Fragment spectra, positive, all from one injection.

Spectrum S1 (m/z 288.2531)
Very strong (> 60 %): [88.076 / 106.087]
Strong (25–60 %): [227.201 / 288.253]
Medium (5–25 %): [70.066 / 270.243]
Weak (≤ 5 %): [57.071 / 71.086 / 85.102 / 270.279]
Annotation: [M+H]+, C16H33NO3, CCCCCCCCCCCC(=O)N(CCO)CCO, Lauryl diethanolamide [level 2] Chain, branch and double-bond positions are not determined. RT 3.9 min. CE 30.
Annotated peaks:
  288.253 precursor
  270.243 C16H32NO2+ loss of H2O
  227.201 C14H27O2+ loss of C2H7NO
  106.087 C4H12NO2+
  88.076 C4H10NO+
  85.102 C6H13+
  71.086 C5H11+
  70.066 C4H8N+
  57.071 C4H9+

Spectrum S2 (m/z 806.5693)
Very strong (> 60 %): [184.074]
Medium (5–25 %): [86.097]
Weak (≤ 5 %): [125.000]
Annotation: Lipid PC 38:6 (C46H80NO8P, [M+H]+); chains and positions are not fixed. Confidence 0.98. RT 4.0 min. CE 30.
Annotated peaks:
  184.074 C5H15NO4P+
  86.097 C5H12N+

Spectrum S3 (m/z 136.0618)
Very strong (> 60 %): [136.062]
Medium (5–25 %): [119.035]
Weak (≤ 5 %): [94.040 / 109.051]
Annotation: The ion is C5H6N5+. Confidence 1.00. RT 4.0 min. CE 30.
Annotated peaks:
  136.062 precursor
  119.035 C5H3N4+ loss of NH3
  109.051 C4H5N4+ loss of HCN
  94.040 C4H4N3+ loss of CH2N2

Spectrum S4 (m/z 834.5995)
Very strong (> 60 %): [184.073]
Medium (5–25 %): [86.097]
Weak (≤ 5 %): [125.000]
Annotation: Lipid: PC 40:6 (C48H84NO8P, [M+H]+). RT 4.0 min. CE 30.
Annotated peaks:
  184.073 C5H15NO4P+
  86.097 C5H12N+

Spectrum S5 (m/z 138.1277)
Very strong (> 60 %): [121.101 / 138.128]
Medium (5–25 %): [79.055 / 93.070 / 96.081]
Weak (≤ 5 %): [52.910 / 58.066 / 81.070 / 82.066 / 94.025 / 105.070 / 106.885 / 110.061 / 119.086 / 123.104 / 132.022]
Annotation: The ion is C9H16N+. Confidence 1.00. RT 4.0 min. CE 30.
Annotated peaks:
  138.128 precursor
  121.101 C9H13+ loss of NH3
  96.081 C6H10N+ loss of C3H6
  93.070 C7H9+ loss of C2H7N
  82.066 C5H8N+ loss of C4H8
  81.070 C6H9+ loss of C3H7N
  79.055 C6H7+ loss of C3H9N
  58.066 C3H8N+ loss of C6H8

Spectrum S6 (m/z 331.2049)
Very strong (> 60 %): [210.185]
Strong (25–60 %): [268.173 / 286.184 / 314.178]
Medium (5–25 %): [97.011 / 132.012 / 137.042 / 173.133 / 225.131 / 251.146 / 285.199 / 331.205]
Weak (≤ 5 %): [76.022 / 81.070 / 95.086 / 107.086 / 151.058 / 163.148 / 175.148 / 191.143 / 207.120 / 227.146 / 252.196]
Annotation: The ion is C16H31N2O3S+. Confidence 0.96. RT 4.0 min. CE 30.
Annotated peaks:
  331.205 precursor
  286.184 C15H28NO2S+ loss of CH3NO
  285.199 C15H29N2OS+ loss of CH2O2
  268.173 C15H26NOS+ loss of CH5NO2
  251.146 C15H23OS+ loss of CH8N2O2
  225.131 C13H21OS+
  210.185 C13H24NO+
  173.133 C13H17+
  137.042 C8H9S+
  132.012 C4H6NO2S+
  97.011 C5H5S+

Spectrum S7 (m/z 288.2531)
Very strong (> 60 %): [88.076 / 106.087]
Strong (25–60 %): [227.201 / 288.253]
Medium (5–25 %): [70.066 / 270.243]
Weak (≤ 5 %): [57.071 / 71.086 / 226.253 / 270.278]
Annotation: [M+H]+ of Lauryl diethanolamide (C16H33NO3); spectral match. C(CCCCCCCC)CCC(=O)N(CCO)CCO The spectrum does not place double bonds or branches. RT 4.0 min. CE 30.
Annotated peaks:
  288.253 precursor
  270.243 C16H32NO2+ loss of H2O
  227.201 C14H27O2+ loss of C2H7NO
  106.087 C4H12NO2+
  88.076 C4H10NO+
  71.086 C5H11+
  70.066 C4H8N+
  57.071 C4H9+

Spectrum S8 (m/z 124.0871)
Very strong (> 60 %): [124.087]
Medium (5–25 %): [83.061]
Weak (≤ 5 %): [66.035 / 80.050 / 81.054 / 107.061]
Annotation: The ion is C6H10N3+. Confidence 0.99. RT 4.0 min. CE 30.
Annotated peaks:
  124.087 precursor
  107.061 C6H7N2+ loss of NH3
  83.061 C4H7N2+ loss of C2H3N
  80.050 C5H6N+ loss of CH4N2
  66.035 C4H4N+ loss of C2H6N2

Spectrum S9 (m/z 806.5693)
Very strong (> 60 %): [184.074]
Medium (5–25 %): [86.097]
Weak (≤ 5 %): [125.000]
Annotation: Lipid PC 38:6 (C46H80NO8P, [M+H]+); chains and positions are not fixed. Confidence 0.98. RT 4.0 min. CE 30.
Annotated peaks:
  184.074 C5H15NO4P+
  86.097 C5H12N+

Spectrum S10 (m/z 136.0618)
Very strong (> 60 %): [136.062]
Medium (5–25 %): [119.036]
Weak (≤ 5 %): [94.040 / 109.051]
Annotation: The ion is C5H6N5+. May be an in-source fragment. Confidence 1.00. RT 4.0 min. CE 30.
Annotated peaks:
  136.062 precursor
  119.036 C5H3N4+ loss of NH3
  109.051 C4H5N4+ loss of HCN
  94.040 C4H4N3+ loss of CH2N2

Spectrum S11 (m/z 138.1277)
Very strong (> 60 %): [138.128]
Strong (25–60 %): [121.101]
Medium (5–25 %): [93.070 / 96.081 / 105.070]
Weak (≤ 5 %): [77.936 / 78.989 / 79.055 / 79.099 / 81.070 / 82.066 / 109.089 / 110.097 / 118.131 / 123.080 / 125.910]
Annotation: The ion is C9H16N+. Confidence 1.00. RT 4.0 min. CE 30.
Annotated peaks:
  138.128 precursor
  121.101 C9H13+ loss of NH3
  96.081 C6H10N+ loss of C3H6
  93.070 C7H9+ loss of C2H7N
  82.066 C5H8N+ loss of C4H8
  81.070 C6H9+ loss of C3H7N
  79.055 C6H7+ loss of C3H9N

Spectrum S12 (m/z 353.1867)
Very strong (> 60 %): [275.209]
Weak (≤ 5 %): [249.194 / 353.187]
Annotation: The ion is C16H30N2NaO3S+. Another ion of the same compound would help confirm this. Confidence 0.94. RT 4.0 min. CE 30.
Annotated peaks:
  353.187 precursor
  275.209 C15H28N2NaO+ loss of CH2O2S

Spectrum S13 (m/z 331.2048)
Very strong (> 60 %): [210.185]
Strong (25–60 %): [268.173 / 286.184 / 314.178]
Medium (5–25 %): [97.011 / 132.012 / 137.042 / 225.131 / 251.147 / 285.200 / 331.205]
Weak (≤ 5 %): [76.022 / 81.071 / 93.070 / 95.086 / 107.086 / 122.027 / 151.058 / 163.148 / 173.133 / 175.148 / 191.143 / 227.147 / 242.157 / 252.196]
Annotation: The ion is C16H31N2O3S+. Class: Carboxylic acids and derivatives. Confidence 0.96. RT 4.1 min. CE 30.
Annotated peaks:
  331.205 precursor
  314.178 C16H28NO3S+ loss of NH3
  286.184 C15H28NO2S+ loss of CH3NO
  285.200 C15H29N2OS+ loss of CH2O2
  268.173 C15H26NOS+ loss of CH5NO2
  251.147 C15H23OS+ loss of CH8N2O2
  225.131 C13H21OS+
  210.185 C13H24NO+
  173.133 C13H17+
  137.042 C8H9S+
  132.012 C4H6NO2S+
  97.011 C5H5S+

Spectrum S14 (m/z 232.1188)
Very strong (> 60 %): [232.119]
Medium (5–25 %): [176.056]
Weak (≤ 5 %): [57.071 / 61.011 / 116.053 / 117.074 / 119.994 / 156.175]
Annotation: Best ion formula, uncertain: C11H22NS2+. Confidence 0.82. RT 4.1 min. CE 30.
Ranked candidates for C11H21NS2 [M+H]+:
  N,N-dibutyl-1,3-dithiol-4-amine, CCCCN(CCCC)C1=CSCS1 (16%)
  3-octyl-1,3-thiazolidine-2-thione, CCCCCCCCN1CCSC1=S (15%)
  something else (69%)
Annotated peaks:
  232.119 precursor
  176.056 C7H14NS2+ loss of C4H8
  156.175 C10H22N+ loss of CS2
  119.994 C3H6NS2+
  116.053 C5H10NS+
  61.011 C2H5S+

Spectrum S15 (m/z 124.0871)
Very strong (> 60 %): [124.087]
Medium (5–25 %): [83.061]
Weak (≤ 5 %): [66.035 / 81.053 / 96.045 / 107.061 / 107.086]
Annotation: The ion is C6H10N3+. Confidence 1.00. RT 4.1 min. CE 30.
Annotated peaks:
  124.087 precursor
  107.061 C6H7N2+ loss of NH3
  83.061 C4H7N2+ loss of C2H3N
  66.035 C4H4N+ loss of C2H6N2

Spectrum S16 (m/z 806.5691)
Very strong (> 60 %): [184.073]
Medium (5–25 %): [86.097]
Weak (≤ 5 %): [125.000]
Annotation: Lipid PC 38:6 (C46H80NO8P, [M+H]+); chains and positions are not fixed. Confidence 0.98. RT 4.1 min. CE 30.
Annotated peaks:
  184.073 C5H15NO4P+
  86.097 C5H12N+

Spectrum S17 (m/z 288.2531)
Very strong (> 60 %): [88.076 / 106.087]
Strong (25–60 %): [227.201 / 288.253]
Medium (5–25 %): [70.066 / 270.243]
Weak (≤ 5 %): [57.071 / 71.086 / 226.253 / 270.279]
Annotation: [M+H]+ of Lauryl diethanolamide (C16H33NO3); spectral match. CCCCCCCCCCCC(=O)N(CCO)CCO Chain, branch and double-bond positions are not determined. RT 4.1 min. CE 30.
Annotated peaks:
  288.253 precursor
  270.243 C16H32NO2+ loss of H2O
  227.201 C14H27O2+ loss of C2H7NO
  106.087 C4H12NO2+
  88.076 C4H10NO+
  71.086 C5H11+
  70.066 C4H8N+

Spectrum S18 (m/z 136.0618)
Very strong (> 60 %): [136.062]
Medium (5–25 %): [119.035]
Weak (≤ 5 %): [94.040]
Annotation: The ion is C5H6N5+. May be an in-source fragment. Confidence 1.00. RT 4.1 min. CE 30.
Annotated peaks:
  136.062 precursor
  119.035 C5H3N4+ loss of NH3
  94.040 C4H4N3+ loss of CH2N2

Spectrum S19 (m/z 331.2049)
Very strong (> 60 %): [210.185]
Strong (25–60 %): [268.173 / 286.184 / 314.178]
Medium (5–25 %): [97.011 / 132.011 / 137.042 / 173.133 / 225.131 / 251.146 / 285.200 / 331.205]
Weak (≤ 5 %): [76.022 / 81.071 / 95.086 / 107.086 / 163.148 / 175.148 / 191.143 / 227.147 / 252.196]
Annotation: The ion is C16H31N2O3S+. Confidence 0.96. RT 4.1 min. CE 30.
Annotated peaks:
  331.205 precursor
  286.184 C15H28NO2S+ loss of CH3NO
  285.200 C15H29N2OS+ loss of CH2O2
  268.173 C15H26NOS+ loss of CH5NO2
  251.146 C15H23OS+ loss of CH8N2O2
  225.131 C13H21OS+
  210.185 C13H24NO+
  191.143 C13H19O+
  173.133 C13H17+
  137.042 C8H9S+
  132.011 C4H6NO2S+
  97.011 C5H5S+

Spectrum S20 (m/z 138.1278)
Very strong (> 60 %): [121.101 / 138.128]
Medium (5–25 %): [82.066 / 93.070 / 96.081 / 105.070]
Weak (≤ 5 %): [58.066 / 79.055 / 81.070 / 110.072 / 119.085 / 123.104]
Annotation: The ion is C9H16N+. Confidence 1.00. RT 4.1 min. CE 30.
Annotated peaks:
  138.128 precursor
  121.101 C9H13+ loss of NH3
  96.081 C6H10N+ loss of C3H6
  93.070 C7H9+ loss of C2H7N
  82.066 C5H8N+ loss of C4H8
  81.070 C6H9+ loss of C3H7N
  79.055 C6H7+ loss of C3H9N

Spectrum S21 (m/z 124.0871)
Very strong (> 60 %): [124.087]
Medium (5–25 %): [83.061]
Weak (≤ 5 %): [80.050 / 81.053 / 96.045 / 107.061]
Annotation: The ion is C6H10N3+. Confidence 0.99. RT 4.1 min. CE 30.
Annotated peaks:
  124.087 precursor
  107.061 C6H7N2+ loss of NH3
  83.061 C4H7N2+ loss of C2H3N
  80.050 C5H6N+ loss of CH4N2

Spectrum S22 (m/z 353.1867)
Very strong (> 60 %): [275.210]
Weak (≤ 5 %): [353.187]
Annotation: The ion is C16H30N2NaO3S+. Class: Carboxylic acids and derivatives. Another ion of the same compound would help confirm this. Confidence 0.94. RT 4.1 min. CE 30.
Annotated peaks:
  353.187 precursor
  275.210 C15H28N2NaO+ loss of CH2O2S

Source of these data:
Source: Mus musculus
Acquired on: Thermo Q Exactive HF-X Orbitrap
This injection: method: HILIC positive mode; material: Liver; treatment: fed (control); extract: acetonitrile/methanol/water 4/4/2; genotype: wild type
Data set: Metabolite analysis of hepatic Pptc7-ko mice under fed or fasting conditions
